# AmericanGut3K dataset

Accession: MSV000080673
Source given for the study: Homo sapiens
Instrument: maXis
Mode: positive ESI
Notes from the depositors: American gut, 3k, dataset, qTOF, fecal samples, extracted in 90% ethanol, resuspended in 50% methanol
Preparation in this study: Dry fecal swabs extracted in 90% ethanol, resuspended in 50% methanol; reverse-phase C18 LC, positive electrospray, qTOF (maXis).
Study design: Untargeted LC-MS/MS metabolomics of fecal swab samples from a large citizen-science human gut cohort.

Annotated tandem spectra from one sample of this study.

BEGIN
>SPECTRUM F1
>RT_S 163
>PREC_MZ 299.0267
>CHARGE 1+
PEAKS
93.0318[21%] = C4H3N3+•
116.0264[13%] = C3H6N3S+
120.0447[31%] = C7H6NO+
131.1034[5%]
133.0886[5%]
136.0402[8%]
139.0544[6%]
148.0491[33%]
166.9068[7%]
184.0047[89%]
185.0073[6%]
238.1540[6%]
257.2540[6%]
271.0875[5%]
273.0745[5%]
279.2420[5%]
297.2397[18%]
299.0278[100%] = C10H11N4O3S2+ (precursor)
END
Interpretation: Likely formula C10H10N4O3S2 ([M+H]+, ion C10H11N4O3S2+). Class: Benzene and substituted derivatives. Confidence 0.90.
Ranked candidates for C10H10N4O3S2 [M+H]+: Cc1nnc(NS(=O)(=O)c2ccc(NC=O)cc2)s1 (in silico) (11%); 4-[(5-methyl-1,3,4-thiadiazol-2-yl)sulfamoyl]benzamide, Cc1nnc(NS(=O)(=O)c2ccc(C(N)=O)cc2)s1 (3%); other (86%)

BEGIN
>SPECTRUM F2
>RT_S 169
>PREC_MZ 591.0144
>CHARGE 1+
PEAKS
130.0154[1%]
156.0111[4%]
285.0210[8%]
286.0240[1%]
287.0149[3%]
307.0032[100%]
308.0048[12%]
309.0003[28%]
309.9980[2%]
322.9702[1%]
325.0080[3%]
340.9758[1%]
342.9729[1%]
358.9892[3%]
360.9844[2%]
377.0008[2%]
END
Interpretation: Composition C20H18Cl2N8NaO4S2+; not identified further. Class: Benzene and substituted derivatives. Confidence 0.97.

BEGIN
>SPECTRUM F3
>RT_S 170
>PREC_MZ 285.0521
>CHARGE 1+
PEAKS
92.0491[14%] = C6H6N+
93.0546[2%]
108.0446[24%]
113.0610[1%]
130.0177[2%]
155.9633[1%]
156.0112[100%] = C6H6NO2S+
157.0153[9%]
158.0116[3%]
244.9181[1%]
END
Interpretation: Likely formula C12H10F2N2O2S ([M+H]+, ion C12H11F2N2O2S+). Class: Benzene and substituted derivatives. Confidence 0.93.
Ranked candidates for C12H10F2N2O2S [M+H]+: 4-amino-N-(2,6-difluorophenyl)benzenesulfonamide, Nc1ccc(S(=O)(=O)Nc2c(F)cccc2F)cc1 (34%); 4-amino-N-(2,4-difluorophenyl)benzenesulfonamide, Nc1ccc(S(=O)(=O)Nc2ccc(F)cc2F)cc1 (9%); 4-amino-N-(3,5-difluorophenyl)benzenesulfonamide, Nc1ccc(S(=O)(=O)Nc2cc(F)cc(F)c2)cc1 (9%); 4-amino-N-(2,5-difluorophenyl)benzenesulfonamide, Nc1ccc(S(=O)(=O)Nc2cc(F)ccc2F)cc1 (4%); other (44%)

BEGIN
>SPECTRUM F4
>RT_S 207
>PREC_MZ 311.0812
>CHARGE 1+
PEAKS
92.0493[5%] = C6H6N+
93.0547[1%]
108.0443[8%] = C6H6NO+
125.0576[1%]
127.0503[1%]
141.0530[1%]
154.0613[3%] = C6H8N3O2+
155.0688[3%]
156.0115[23%] = C6H6NO2S+
156.0769[38%] = C6H10N3O2+
157.0140[2%]
157.0793[3%]
173.0588[3%]
218.0231[6%] = C6H8N3O4S+ (loss of C6H7N)
230.0798[2%]
245.1035[7%] = C12H13N4O2+ (loss of H2O2S)
246.1068[1%]
311.0810[100%] = C12H15N4O4S+ (precursor)
END
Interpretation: Composition C12H15N4O4S+; not identified further. Class: Benzene and substituted derivatives. Confidence 1.00.

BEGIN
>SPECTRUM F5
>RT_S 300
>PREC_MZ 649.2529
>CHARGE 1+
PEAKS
268.0972[5%] = C16H14NO3+
269.0996[2%]
298.0758[1%]
308.0898[1%]
314.0873[1%]
328.1024[2%]
333.1130[4%]
336.1211[100%]
336.3639[1%]
337.1240[26%]
338.1268[3%]
342.1176[5%] = C15H20NO8+
489.6789[12%]
490.1801[7%]
490.6821[2%]
649.2516[3%] = C36H38N2NaO8+ (precursor)
END
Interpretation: Composition C36H38N2NaO8+; not identified further. Confidence 0.91.
